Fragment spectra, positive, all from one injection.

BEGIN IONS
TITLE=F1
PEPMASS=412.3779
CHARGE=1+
85.065 5 C5H9O+
102.091 14 C5H12NO+
123.117 4 C9H15+
255.232 49 C16H31O2+
272.258 12 C16H34NO2+
312.289 70 C19H38NO2+
371.164 3
412.378 100 C25H50NO3+ (precursor)
END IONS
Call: Ion C25H50NO3+, likely [M+H]+ of C25H49NO3; structure open. Likely class: Fatty Acyls. (p = 0.90). Retention 310 s.
Ranked candidates for C25H49NO3 [M+H]+: CCCCCCCCCCCCCC(=O)OCCN1C(C)(C)CC(O)CC1(C)C (in silico): 0.18; none of these: 0.82

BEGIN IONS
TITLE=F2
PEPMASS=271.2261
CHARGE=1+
81.070 66 C6H9+
83.086 72 C6H11+
85.101 25 C6H13+
93.070 26 C7H9+
95.085 88 C7H11+
97.101 70 C7H13+
99.080 100 C6H11O+
109.101 57 C8H13+
111.117 33 C8H15+
113.096 21 C7H13O+
119.085 21
121.101 65 C9H13+
123.117 39 C9H15+
133.101 25 C10H13+
135.117 28 C10H15+
137.133 29 C10H17+
147.117 27 C11H15+
161.133 23
217.196 60 C16H25+
225.221 25
235.206 25 C16H27O+
271.227 75 C16H31O3+ (precursor)
END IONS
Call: Level 3: related to the [M+H]+ ion of 12-Hydroxy lauric acid, O=C(O)CCCCCCCCCCCO, with +C4H6 (+54.0470 Da). That gives C16H30O3 ([M+H]+). The link is tentative. Retention 311 s.

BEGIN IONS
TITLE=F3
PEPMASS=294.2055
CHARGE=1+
161.096 33 C11H13O+
165.055 17 C9H9O3+
175.112 8 C12H15O+
179.107 7 C11H15O2+
203.106 41
221.117 100 C13H17O3+
END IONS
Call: Ion formula C17H28NO3+; adduct and structure open. Likely class: Benzene and substituted derivatives. (p = 1.00). Retention 313 s.

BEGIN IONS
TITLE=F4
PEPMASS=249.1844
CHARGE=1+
133.065 20 C9H9O+
137.060 9 C8H9O2+
193.122 64 C12H17O2+
249.185 100 C16H25O2+ (precursor)
END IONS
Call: Ion formula C16H25O2+; adduct and structure open. (p = 1.00). Retention 314 s.

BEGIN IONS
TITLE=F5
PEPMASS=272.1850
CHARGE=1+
81.070 4 C6H9+
83.086 100 C6H11+
85.101 4 C6H13+
87.044 57 C4H7O2+
95.085 9 C7H11+
109.101 6 C8H13+
169.122 17 C10H17O2+
254.248 7
255.159 11 C14H23O4+
255.232 25
END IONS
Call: Ion formula C14H26NO4+; adduct and structure open. (p = 1.00). Retention 314 s.

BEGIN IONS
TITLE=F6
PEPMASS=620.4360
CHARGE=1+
87.044 18 C4H7O2+
89.060 100 C4H9O2+
121.065 27 C8H9O+
131.070 9 C6H11O3+
133.086 69 C6H13O3+
147.080 15 C10H11O+
149.096 5 C10H13O+
165.091 19 C10H13O2+
177.112 21 C8H17O4+
191.106 5 C12H15O2+
209.117 7 C12H17O3+
233.190 35 C16H25O+
259.205 6 C18H27O+
277.216 42 C18H29O2+
321.242 11 C20H33O3+
491.285 8 C24H43O10+
603.410 16 C32H59O10+
620.438 10 C32H62NO10+ (precursor)
END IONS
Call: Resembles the [M+NH4]+ spectrum of Nonoxynol-9 (CCCCCCCCCc1ccc(OCCOCCOCCOCCOCCOCCOCCOCCOCCO)cc1, m/z 634.4525); the precursor differs by -CH2. So [M+NH4]+ of C32H58O10. Most simply one CH2 fewer (demethylated form or lower homolog), position undetermined. Treat the relationship as a lead only. Retention 314 s.

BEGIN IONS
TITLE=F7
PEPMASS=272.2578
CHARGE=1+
81.070 16 C6H9+
83.086 95 C6H11+
85.101 15 C6H13+
87.044 48 C4H7O2+
95.085 35 C7H11+
97.101 10 C7H13+
109.101 30 C8H13+
110.104 6
111.116 4 C8H15+
123.117 13 C9H15+
127.112 7 C8H15O+
137.133 4 C10H17+
146.096 4
169.122 14
218.198 8
254.247 20 C16H32NO+
255.159 9
255.232 93 C16H31O2+
272.258 100 C16H34NO2+ (precursor)
END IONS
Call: Ion formula C16H34NO2+; adduct and structure open. (p = 1.00). Retention 315 s.

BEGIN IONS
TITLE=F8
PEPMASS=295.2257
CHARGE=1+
79.054 26 C6H7+
81.070 39 C6H9+
83.086 13 C6H11+
91.054 17 C7H7+
93.070 45 C7H9+
95.085 40 C7H11+
99.080 39 C6H11O+
105.070 25 C8H9+
107.085 33 C8H11+
109.101 21 C8H13+
119.085 18 C9H11+
121.101 39 C9H13+
131.085 10 C10H11+
133.101 16 C10H13+
135.117 46 C10H15+
137.096 10 C9H13O+
147.117 11 C11H15+
149.132 21 C11H17+
151.112 21 C10H15O+
161.132 23 C12H17+
179.143 100 C12H19O+
277.216 62 C18H29O2+
END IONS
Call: FA 18:3;O, C18H30O3, [M+H]+ (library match). Class: fatty acid. Retention 316 s.

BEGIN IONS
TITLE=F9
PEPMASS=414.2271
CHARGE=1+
83.049 6 C5H7O+
107.085 5 C8H11+
111.044 11 C6H7O2+
119.085 100 C9H11+
135.080 13 C9H11O+
263.127 9 C15H19O4+
END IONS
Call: Ion formula C24H32NO5+; adduct and structure open. (p = 0.96). Retention 316 s.

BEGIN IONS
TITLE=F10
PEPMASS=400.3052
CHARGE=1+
83.049 7 C5H7O+
89.060 30
93.070 6 C7H9+
119.086 12 C9H11+
120.089 5
121.065 45 C8H9O+
133.065 27 C9H9O+
133.086 18
165.091 33 C10H13O2+
177.112 6
209.117 10 C12H17O3+
233.116 10
252.069 71
271.154 100 C14H23O5+
277.215 5
383.277 9 C22H39O5+
END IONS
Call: Ion C22H42NO5+, likely [M+NH4]+ of C22H38O5; structure open. (p = 0.99). Retention 317 s.
Ranked candidates for C22H38O5 [M+NH4]+: Triton X-45(n=4), CC(C)(C)CC(C)(C)c1ccc(OCCOCCOCCOCCO)cc1: 0.48; none of these: 0.52

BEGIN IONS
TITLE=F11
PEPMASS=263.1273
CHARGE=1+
81.034 6 C5H5O+
81.070 13 C6H9+
83.049 52 C5H7O+
85.028 31 C4H5O2+
95.085 17 C7H11+
107.085 12 C8H11+
109.101 9 C8H13+
111.044 100 C6H7O2+
113.060 8 C6H9O2+
119.085 20 C9H11+
121.101 7 C9H13+
123.117 7 C9H15+
129.055 8 C6H9O3+
133.065 17 C9H9O+
133.101 6 C10H13+
135.080 22 C9H11O+
135.117 5 C10H15+
145.101 6 C11H13+
147.117 5 C11H15+
157.101 6 C12H13+
177.091 6 C11H13O2+
245.226 17
END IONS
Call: Ion formula C15H19O4+; adduct and structure open. (p = 0.99). Retention 318 s.

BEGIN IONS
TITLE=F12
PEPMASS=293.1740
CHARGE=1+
95.086 2 C7H11+
107.085 3 C8H11+
109.101 2 C8H13+
111.044 2 C6H7O2+
113.060 2 C6H9O2+
149.096 2 C10H13O+
149.133 3 C11H17+
153.055 4 C8H9O3+
159.081 2 C11H11O+
163.112 3 C11H15O+
173.096 2 C12H13O+
177.091 2 C11H13O2+
181.050 11 C9H9O4+
191.106 7 C12H15O2+
195.102 2 C11H15O3+
209.117 15 C12H17O3+
219.102 5 C13H15O3+
237.112 47 C13H17O4+
251.127 6 C14H19O4+
293.174 100 C17H25O4+ (precursor)
END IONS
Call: Ion formula C17H25O4+; adduct and structure open. (p = 0.99). Retention 319 s.

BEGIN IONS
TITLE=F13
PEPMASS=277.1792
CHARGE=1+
79.054 5 C6H7+
81.034 4 C5H5O+
81.070 6 C6H9+
93.070 7 C7H9+
95.049 5 C6H7O+
95.086 5 C7H11+
105.070 4 C8H9+
107.085 5 C8H11+
109.101 4 C8H13+
121.101 6 C9H13+
133.101 4 C10H13+
147.117 4 C11H15+
151.112 7 C10H15O+
161.133 4 C12H17+
179.107 10 C11H15O2+
235.169 89 C15H23O2+
259.205 4
277.179 100 C17H25O3+ (precursor)
END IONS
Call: Ion formula C17H25O3+; adduct and structure open. (p = 0.99). Retention 319 s.

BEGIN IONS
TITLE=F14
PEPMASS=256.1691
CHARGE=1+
81.070 4 C6H9+
107.086 5 C8H11+
124.120 4
132.081 6 C9H10N+
135.117 7 C10H15+
163.148 5 C12H19+
172.112 12 C12H14N+
186.128 8 C13H16N+
198.128 5 C14H16N+
212.143 12 C15H18N+
214.159 100 C15H20N+
226.159 7 C16H20N+
254.190 11
256.170 87 C17H22NO+ (precursor)
END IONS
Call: Ion formula C17H22NO+; adduct and structure open. (p = 0.99). Retention 319 s.

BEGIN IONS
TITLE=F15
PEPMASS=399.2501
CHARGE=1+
83.086 25 C6H11+
98.984 14 H4O4P+
101.096 32 C6H13O+ (*CCOCCCC)
119.085 17
120.089 12
125.000 5 C2H6O4P+
143.010 16 C2H8O5P+
199.073 100 C6H16O5P+
299.161 39 C12H28O6P+ (*OP(=O)(OCCOCCCC)OCCOCCCC)
399.247 6 C18H40O7P+ (precursor)
END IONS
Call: [M+H]+, C18H39O7P, CCCCOCCOP(=O)(OCCOCCCC)OCCOCCCC, Tri(butoxyethyl)phosphate [level 2]. Compound class: Organic acids and derivatives > Organic phosphoric acids and derivatives. Retention 320 s.

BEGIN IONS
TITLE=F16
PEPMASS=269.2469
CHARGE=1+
81.070 20 C6H9+
83.086 27 C6H11+
85.065 12 C5H9O+
93.070 5 C7H9+
95.085 39 C7H11+
97.101 18 C7H13+
107.085 17 C8H11+
109.101 100 C8H13+
111.117 21 C8H15+
121.101 22 C9H13+
123.117 73 C9H15+
127.112 22 C8H15O+
135.117 20 C10H15+
137.132 39 C10H17+
149.132 25
151.148 13 C11H19+
163.148 22
177.164 13
191.179 26 C14H23+
193.195 6 C14H25+
233.226 18 C17H29+
269.247 13 C17H33O2+ (precursor)
END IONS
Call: Ion formula C17H33O2+; adduct and structure open. (p = 1.00). Retention 322 s.

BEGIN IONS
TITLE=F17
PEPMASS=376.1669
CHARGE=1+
105.070 74 C8H9+
119.085 3 C9H11+
129.018 5
183.057 29 C10H12ClO+
219.057 5 C13H12ClO+
226.063 4 C11H13ClNO2+
322.180 7 C21H24NO2+
335.166 3
376.167 100 C21H27ClNO3+ (precursor)
END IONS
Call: Ion formula C21H27ClNO3+; adduct and structure open. Likely class: Prenol lipids. (p = 0.92). Retention 323 s.

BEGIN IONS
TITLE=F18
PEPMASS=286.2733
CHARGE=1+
81.070 17 C6H9+
83.086 25 C6H11+
85.065 10 C5H9O+
95.086 32 C7H11+
97.101 18 C7H13+
99.080 6 C6H11O+
107.086 11 C8H11+
109.101 100 C8H13+
111.117 18 C8H15+
121.101 17 C9H13+
123.117 75 C9H15+
127.112 32 C8H15O+
135.117 16 C10H15+
137.132 46 C10H17+
149.132 29 C11H17+
151.148 14 C11H19+
163.148 24
177.164 14
191.179 33 C14H23+
193.195 8 C14H25+
233.226 38 C17H29+
269.247 87 C17H33O2+
END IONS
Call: Ion C17H36NO2+, likely [M+NH4]+ of C17H32O2; structure open. (p = 0.95). Retention 324 s.

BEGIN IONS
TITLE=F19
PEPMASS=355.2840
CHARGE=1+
79.054 5 C6H7+
81.070 33 C6H9+
83.086 16 C6H11+
95.086 23 C7H11+
97.101 20 C7H13+
107.085 8 C8H11+
109.101 19 C8H13+
111.117 9 C8H15+
119.085 7 C9H11+
121.101 5 C9H13+
123.117 16 C9H15+
133.101 6 C10H13+
135.117 5 C10H15+
141.127 23 C9H17O+
147.117 5 C11H15+
155.143 4 C10H19O+
245.226 8 C18H29+
253.251 4 C17H33O+
263.237 8 C18H31O+
281.247 5 C18H33O2+
299.258 8 C18H35O3+
355.283 100 C21H39O4+ (precursor)
END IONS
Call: Ion formula C21H39O4+; adduct and structure open. (p = 1.00). Retention 327 s.

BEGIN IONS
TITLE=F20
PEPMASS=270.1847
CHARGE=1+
172.112 6 C12H14N+
212.143 10 C15H18N+
214.159 100 C15H20N+
270.185 29 C18H24NO+ (precursor)
END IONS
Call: Ion C18H24NO+, likely [M+H]+ of C18H23NO; structure open. Likely class: Indoles and derivatives. (p = 0.88). Retention 334 s.

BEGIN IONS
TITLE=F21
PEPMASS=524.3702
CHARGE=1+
86.096 17 C5H12N+
104.107 86 C5H14NO+
125.000 8 C2H6O4P+
184.073 100 C5H15NO4P+
506.360 12 C26H53NO6P+
524.371 25 C26H55NO7P+ (precursor)
END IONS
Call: Fragments are those of a lysophosphatidylcholine. Mass fits LPC 18:0, C26H54NO7P, as [M+H]+. The spectrum gives chain length, not branching or attachment site. Retention 334 s.

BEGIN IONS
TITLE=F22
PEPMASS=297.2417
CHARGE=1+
79.054 15 C6H7+
81.070 49 C6H9+
83.086 31 C6H11+
93.070 32 C7H9+
95.085 55 C7H11+
97.101 10 C7H13+
107.085 31 C8H11+
109.101 36 C8H13+
119.085 10 C9H11+
121.101 36 C9H13+
123.117 16 C9H15+
135.117 40 C10H15+
149.096 10 C10H13O+
149.132 14 C11H17+
153.127 66 C10H17O+
169.159 15 C11H21O+
183.138 100 C11H19O2+
233.226 17 C17H29+
243.211 15 C18H27+
251.237 26 C17H31O+
261.221 24 C18H29O+
279.232 67 C18H31O2+
END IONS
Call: Ion C18H33O3+, likely [M+H]+ of C18H32O3; structure open. (p = 0.81). Retention 334 s.

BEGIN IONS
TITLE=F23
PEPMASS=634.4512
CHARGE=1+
85.101 17 C6H13+ (*CCCCCC)
87.044 19 C4H7O2+
89.060 100 C4H9O2+ (*CCOCCO)
121.065 26 C8H9O+
133.086 83 C6H13O3+ (*CCOCCOCCO)
147.080 11 C10H11O+
149.096 9 C10H13O+
165.091 13 C10H13O2+
177.112 21 C8H17O4+ (*CCOCCOCCOCCO)
209.118 4 C12H17O3+
247.205 29 C17H27O+ (*CCOc1ccc(CCCCCCCCC)cc1)
291.231 41 C19H31O2+ (*CCOCCOc1ccc(CCCCCCCCC)cc1)
617.427 12 C33H61O10+
END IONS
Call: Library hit: Nonoxynol-9; C33H60O10; [M+NH4]+; CCCCCCCCCc1ccc(OCCOCCOCCOCCOCCOCCOCCOCCOCCO)cc1. Belongs to Benzenoids / Phenol ethers. Retention 335 s.

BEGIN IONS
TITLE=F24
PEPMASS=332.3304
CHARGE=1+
91.054 37 C7H7+
119.085 3 C9H11+
149.060 2
240.268 25 C16H34N+
332.331 100 C23H42N+ (precursor)
END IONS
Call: Ion formula C23H42N+; adduct and structure open. Likely class: Benzene and substituted derivatives. (p = 1.00). Retention 336 s.

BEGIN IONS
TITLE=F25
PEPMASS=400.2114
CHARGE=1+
83.049 25 C5H7O+
133.065 100 C9H9O+
233.117 48 C14H17O3+
END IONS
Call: Ion C23H30NO5+, likely [M+NH4]+ of C23H26O5; structure open. Likely class: Benzene and substituted derivatives. (p = 0.95). Retention 336 s.

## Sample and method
Organism or sample type: Homo sapiens
Mass spectrometer: Q Exactive
Study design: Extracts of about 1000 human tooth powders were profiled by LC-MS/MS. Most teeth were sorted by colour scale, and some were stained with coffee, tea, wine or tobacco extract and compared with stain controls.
Preparation in this study: Tooth powder extracted with methanol-water (1:1); internal standards sulfamethizole and sulfachloropyridazine; reverse phase C18 LC, ESI positive, Q Exactive.
Material: tooth powder
Method: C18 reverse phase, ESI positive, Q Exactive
Clinical group: no disease reported
Extract: methanol-water (1:1)
Title: phase2 1000 teeth
